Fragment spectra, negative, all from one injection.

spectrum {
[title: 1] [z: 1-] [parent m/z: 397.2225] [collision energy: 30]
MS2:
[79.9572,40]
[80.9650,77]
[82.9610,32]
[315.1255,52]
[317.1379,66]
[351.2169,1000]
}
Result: The ion is C21H33O7-. Eluted at 229 s.
Peak assignments: 351.2169 C20H31O5- (CH2O2 lost); 317.1379 C18H21O5- (C3H12O2 lost)

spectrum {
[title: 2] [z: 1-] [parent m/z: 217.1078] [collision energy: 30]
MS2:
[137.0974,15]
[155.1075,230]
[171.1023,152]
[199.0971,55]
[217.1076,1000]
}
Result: The ion is C10H17O5-. Eluted at 226 s.
Peak assignments: 217.1076 precursor; 199.0971 C10H15O4- (H2O lost); 171.1023 C9H15O3- (CH2O2 lost); 155.1075 C9H15O2- (CH2O3 lost); 137.0974 C9H13O- (CH4O4 lost)

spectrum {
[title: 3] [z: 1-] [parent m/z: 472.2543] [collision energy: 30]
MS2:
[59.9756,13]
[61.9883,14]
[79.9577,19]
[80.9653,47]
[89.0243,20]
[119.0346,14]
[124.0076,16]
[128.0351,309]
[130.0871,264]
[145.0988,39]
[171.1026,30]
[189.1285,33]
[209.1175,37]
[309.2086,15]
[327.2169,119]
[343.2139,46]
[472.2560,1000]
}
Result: Ion formula probably C23H38NO9-. Eluted at 227 s.
Peak assignments: 472.2560 precursor; 343.2139 C21H29NO3-•; 327.2169 C18H31O5-; 209.1175 C12H17O3-; 189.1285 C13H17O-; 171.1026 C9H15O3-; 130.0871 C6H12NO2-; 128.0351 C5H6NO3-; 119.0346 C4H7O4-; 89.0243 C3H5O3-

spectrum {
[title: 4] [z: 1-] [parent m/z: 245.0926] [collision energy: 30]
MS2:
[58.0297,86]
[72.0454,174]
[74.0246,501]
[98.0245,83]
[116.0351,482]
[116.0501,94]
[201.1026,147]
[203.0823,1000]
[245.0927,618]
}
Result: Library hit: N-Acetyltryptophan; C13H14N2O3; [M-H]-; CC(O)=NC(Cc1c[nH]c2ccccc12)C(=O)O. (Organic acids and derivatives / Carboxylic acids and derivatives). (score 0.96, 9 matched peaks). Eluted at 227 s.
Peak assignments: 245.0927 precursor; 203.0823 C11H11N2O2- (C2H2O lost); 201.1026 C12H13N2O- (CO2 lost); 116.0501 C8H6N-; 116.0351 C4H6NO3-; 98.0245 C4H4NO2-; 74.0246 C2H4NO2- glycinate; 72.0454 C3H6NO-; 58.0297 C2H4NO-

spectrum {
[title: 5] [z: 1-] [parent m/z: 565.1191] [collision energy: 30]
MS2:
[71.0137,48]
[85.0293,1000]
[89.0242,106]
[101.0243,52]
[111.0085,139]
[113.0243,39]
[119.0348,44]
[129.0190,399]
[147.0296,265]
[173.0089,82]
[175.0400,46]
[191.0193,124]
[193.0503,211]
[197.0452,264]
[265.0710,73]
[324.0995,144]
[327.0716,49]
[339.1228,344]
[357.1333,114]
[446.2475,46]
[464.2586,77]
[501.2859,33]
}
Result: Likely formula C25H26O15 ([M-H]-, ion C25H25O15-). Eluted at 227 s.
Peak assignments: 357.1333 C20H21O6-; 339.1228 C20H19O5-; 327.0716 C14H15O9-; 324.0995 C19H16O5-•; 265.0710 C13H13O6-; 197.0452 C9H9O5-; 193.0503 C10H9O4-; 191.0193 C6H7O7-; 175.0400 C10H7O3-; 173.0089 C6H5O6-; 147.0296 C5H7O5-; 129.0190 C5H5O4-; 119.0348 C4H7O4-; 111.0085 C5H3O3-; 101.0243 C4H5O3-; 89.0242 C3H5O3-; 85.0293 C4H5O2-; 71.0137 C3H3O2-
Candidates for C25H26O15 [M-H]-, with the chance of each: COc1cc(C=CC(=O)OC(C(=O)O)C(O)C(O)C(OC(=O)c2cc(OC)c(O)c(OC)c2)C(=O)O)ccc1O (in silico) (0.09); COc1cc(C=CC(=O)OC(C(O)C(=O)O)C(O)C(OC(=O)c2cc(OC)c(O)c(OC)c2)C(=O)O)ccc1O (in silico) (0.04); COc1cc(C=CC(=O)OC(C(OC(=O)c2cc(OC)c(O)c(OC)c2)C(=O)O)C(O)C(O)C(=O)O)ccc1O (in silico) (0.03); not listed (0.84)

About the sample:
Organism: Mus musculus
Mass spectrometer: Thermo Orbitrap Exploris 120
Study design: Young mice were gavaged with sodium fluoride at low or high dose or with saline for 8 weeks to test how fluoride affects the intestinal barrier and gut microbiota. Ileal contents were profiled by untargeted metabolomics to link metabolite changes to barrier and cytoskeleton effects.
Dose: 24 mg/kg
Treatment: sodium fluoride (gavage)
Extract: 80% methanol-water
Material: ileal contents
Strain: C57BL/6J
Time: 8 weeks
Study: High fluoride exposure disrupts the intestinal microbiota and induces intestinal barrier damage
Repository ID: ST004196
